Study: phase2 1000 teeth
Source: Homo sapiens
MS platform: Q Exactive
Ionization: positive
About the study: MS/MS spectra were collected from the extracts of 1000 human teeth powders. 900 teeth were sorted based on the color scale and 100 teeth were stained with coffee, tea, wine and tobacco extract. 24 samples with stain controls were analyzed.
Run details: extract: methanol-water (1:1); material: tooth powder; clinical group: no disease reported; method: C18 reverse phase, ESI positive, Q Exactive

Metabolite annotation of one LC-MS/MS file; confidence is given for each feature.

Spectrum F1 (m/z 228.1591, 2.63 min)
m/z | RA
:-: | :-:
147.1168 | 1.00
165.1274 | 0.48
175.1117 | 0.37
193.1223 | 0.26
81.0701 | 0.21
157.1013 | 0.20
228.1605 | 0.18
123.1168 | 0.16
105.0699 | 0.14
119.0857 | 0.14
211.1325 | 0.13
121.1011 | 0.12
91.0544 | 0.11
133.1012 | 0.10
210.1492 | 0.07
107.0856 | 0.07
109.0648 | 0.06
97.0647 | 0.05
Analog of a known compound (NC(CCCCCC(=O)O)CCCCC(=O)O); mass difference -18.0106, -H2O. Ion formula C12H22NO3+. Reads as water lost: an anhydro form, or an in-source dehydration ion of the same compound. The link is tentative.
Assigned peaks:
- 81.0701: C6H9+
- 91.0544: C7H7+
- 97.0647: C6H9O+
- 105.0699: C8H9+
- 107.0856: C8H11+
- 109.0648: C7H9O+
- 119.0857: C9H11+
- 121.1011: C9H13+
- 123.1168: C9H15+
- 133.1012: C10H13+ loss of C2H9NO3
- 147.1168: C11H15+ loss of CH7NO3
- 157.1013: C12H13+ loss of H9NO3
- 165.1274: C11H17O+ loss of CH5NO2
- 175.1117: C12H15O+ loss of 2 H2O + NH3
- 193.1223: C12H17O2+ loss of H2O + NH3
- 211.1325: C12H19O3+ loss of NH3
- 228.1605: C12H22NO3+ precursor

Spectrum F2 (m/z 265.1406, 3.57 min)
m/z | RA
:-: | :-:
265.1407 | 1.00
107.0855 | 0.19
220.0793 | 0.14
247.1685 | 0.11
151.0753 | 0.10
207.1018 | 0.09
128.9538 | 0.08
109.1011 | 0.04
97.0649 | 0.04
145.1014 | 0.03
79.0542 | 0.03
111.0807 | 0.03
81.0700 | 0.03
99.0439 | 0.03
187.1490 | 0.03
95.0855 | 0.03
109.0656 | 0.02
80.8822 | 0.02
Ion formula C13H22NaO4+; adduct and structure open. Another ion of the same compound would help confirm this. Confidence 0.92.
Assigned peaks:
- 79.0542: C6H7+
- 81.0700: C6H9+
- 95.0855: C7H11+
- 97.0649: C6H9O+
- 99.0439: C5H7O2+
- 107.0855: C8H11+
- 109.0656: C7H9O+
- 109.1011: C8H13+
- 111.0807: C7H11O+
- 145.1014: C11H13+
- 151.0753: C9H11O2+
- 265.1407: C13H22NaO4+ precursor

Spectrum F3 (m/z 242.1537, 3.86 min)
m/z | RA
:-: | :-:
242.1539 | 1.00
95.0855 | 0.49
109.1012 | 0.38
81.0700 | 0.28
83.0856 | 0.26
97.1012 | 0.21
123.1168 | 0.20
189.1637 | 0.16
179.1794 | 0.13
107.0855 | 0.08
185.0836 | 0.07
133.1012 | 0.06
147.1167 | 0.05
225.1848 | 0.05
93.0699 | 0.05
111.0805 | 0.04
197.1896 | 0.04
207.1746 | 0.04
Ion formula C16H20NO+; adduct and structure open. Confidence 1.00.
Assigned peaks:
- 81.0700: C6H9+
- 83.0856: C6H11+
- 93.0699: C7H9+
- 95.0855: C7H11+
- 97.1012: C7H13+
- 107.0855: C8H11+
- 109.1012: C8H13+
- 111.0805: C7H11O+
- 123.1168: C9H15+
- 133.1012: C10H13+
- 147.1167: C11H15+ loss of C5H5NO
- 185.0836: C12H11NO+•
- 242.1539: C16H20NO+ precursor

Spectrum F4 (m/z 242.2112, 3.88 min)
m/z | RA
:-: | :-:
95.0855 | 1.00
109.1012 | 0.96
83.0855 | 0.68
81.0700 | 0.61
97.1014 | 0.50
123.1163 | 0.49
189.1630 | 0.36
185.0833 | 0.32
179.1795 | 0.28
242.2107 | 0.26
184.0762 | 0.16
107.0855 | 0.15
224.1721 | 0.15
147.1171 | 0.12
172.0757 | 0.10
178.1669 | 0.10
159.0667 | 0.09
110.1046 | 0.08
Ion formula C14H28NO2+; adduct and structure open. Confidence 1.00.
Assigned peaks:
- 81.0700: C6H9+
- 83.0855: C6H11+
- 95.0855: C7H11+
- 97.1014: C7H13+
- 107.0855: C8H11+
- 109.1012: C8H13+
- 123.1163: C9H15+
- 147.1171: C11H15+ loss of C3H13NO2
- 179.1795: C13H23+ loss of CH5NO2
- 189.1630: C14H21+ loss of 2 H2O + NH3
- 242.2107: C14H28NO2+ precursor

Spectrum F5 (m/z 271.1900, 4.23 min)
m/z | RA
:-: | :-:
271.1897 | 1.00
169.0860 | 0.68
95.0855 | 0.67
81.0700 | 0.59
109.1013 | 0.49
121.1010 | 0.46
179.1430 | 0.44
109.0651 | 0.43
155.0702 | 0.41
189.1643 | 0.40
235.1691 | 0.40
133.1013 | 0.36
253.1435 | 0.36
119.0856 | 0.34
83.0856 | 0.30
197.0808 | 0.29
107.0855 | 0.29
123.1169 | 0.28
Likely formula C15H26O4 ([M+H]+, ion C15H27O4+). Confidence 0.84.
Possible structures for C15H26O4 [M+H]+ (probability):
- 4-methyl-2-nonyl-5-oxooxolane-3-carboxylic acid, CCCCCCCCCC1OC(=O)C(C)C1C(=O)O (0.07)
- 2-dec-1-enyl-3-methylbutanedioic acid, CCCCCCCCC=CC(C(=O)O)C(C)C(=O)O (0.04)
- not listed (0.89)
Assigned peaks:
- 81.0700: C6H9+
- 83.0856: C6H11+
- 95.0855: C7H11+
- 107.0855: C8H11+
- 109.0651: C7H9O+
- 109.1013: C8H13+
- 119.0856: C9H11+
- 121.1010: C9H13+
- 123.1169: C9H15+
- 133.1013: C10H13+
- 155.0702: C8H11O3+
- 169.0860: C9H13O3+
- 179.1430: C12H19O+ loss of C3H8O3
- 189.1643: C14H21+ loss of CH6O4
- 235.1691: C15H23O2+ loss of 2 H2O
- 271.1897: C15H27O4+ precursor

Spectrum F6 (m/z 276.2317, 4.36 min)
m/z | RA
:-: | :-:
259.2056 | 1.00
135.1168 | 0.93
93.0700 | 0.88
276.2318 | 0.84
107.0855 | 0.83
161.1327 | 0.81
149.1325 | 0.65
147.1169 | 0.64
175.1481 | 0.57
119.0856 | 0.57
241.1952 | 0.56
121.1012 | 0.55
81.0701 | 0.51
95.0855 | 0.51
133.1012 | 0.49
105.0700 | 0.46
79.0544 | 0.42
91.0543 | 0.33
Ion formula C18H30NO+; adduct and structure open. Confidence 0.97.
Assigned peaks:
- 79.0544: C6H7+
- 81.0701: C6H9+
- 91.0543: C7H7+
- 93.0700: C7H9+
- 95.0855: C7H11+
- 105.0700: C8H9+
- 107.0855: C8H11+
- 119.0856: C9H11+
- 121.1012: C9H13+
- 133.1012: C10H13+
- 135.1168: C10H15+
- 147.1169: C11H15+
- 149.1325: C11H17+
- 161.1327: C12H17+
- 175.1481: C13H19+
- 241.1952: C18H25+ loss of H2O + NH3
- 259.2056: C18H27O+ loss of NH3
- 276.2318: C18H30NO+ precursor

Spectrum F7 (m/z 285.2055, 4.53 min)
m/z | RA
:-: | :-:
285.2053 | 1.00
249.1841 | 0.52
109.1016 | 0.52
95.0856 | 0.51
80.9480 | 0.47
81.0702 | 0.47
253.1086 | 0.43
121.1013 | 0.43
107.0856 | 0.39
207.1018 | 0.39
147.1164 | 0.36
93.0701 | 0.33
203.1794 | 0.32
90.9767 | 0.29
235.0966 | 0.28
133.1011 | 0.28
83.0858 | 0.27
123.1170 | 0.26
Ion formula C16H29O4+; adduct and structure open. Confidence 1.00.
Assigned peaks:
- 81.0702: C6H9+
- 83.0858: C6H11+
- 93.0701: C7H9+
- 95.0856: C7H11+
- 107.0856: C8H11+
- 109.1016: C8H13+
- 121.1013: C9H13+
- 123.1170: C9H15+
- 133.1011: C10H13+
- 147.1164: C11H15+
- 203.1794: C15H23+ loss of CH6O4
- 249.1841: C16H25O2+ loss of 2 H2O
- 285.2053: C16H29O4+ precursor

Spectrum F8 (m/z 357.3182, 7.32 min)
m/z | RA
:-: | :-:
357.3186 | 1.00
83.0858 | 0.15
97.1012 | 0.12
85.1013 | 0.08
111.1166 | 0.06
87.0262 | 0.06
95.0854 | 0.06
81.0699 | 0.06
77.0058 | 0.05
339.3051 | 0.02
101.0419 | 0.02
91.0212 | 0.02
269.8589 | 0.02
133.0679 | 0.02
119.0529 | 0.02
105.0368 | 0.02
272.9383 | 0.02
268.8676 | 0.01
Best ion formula, uncertain: C22H45OS+. Confidence 0.59.
Assigned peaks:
- 77.0058: C2H5OS+
- 81.0699: C6H9+
- 83.0858: C6H11+
- 85.1013: C6H13+
- 87.0262: C4H7S+
- 91.0212: C3H7OS+
- 95.0854: C7H11+
- 97.1012: C7H13+
- 101.0419: C5H9S+
- 105.0368: C4H9OS+
- 111.1166: C8H15+
- 119.0529: C5H11OS+
- 133.0679: C6H13OS+
- 357.3186: C22H45OS+ precursor
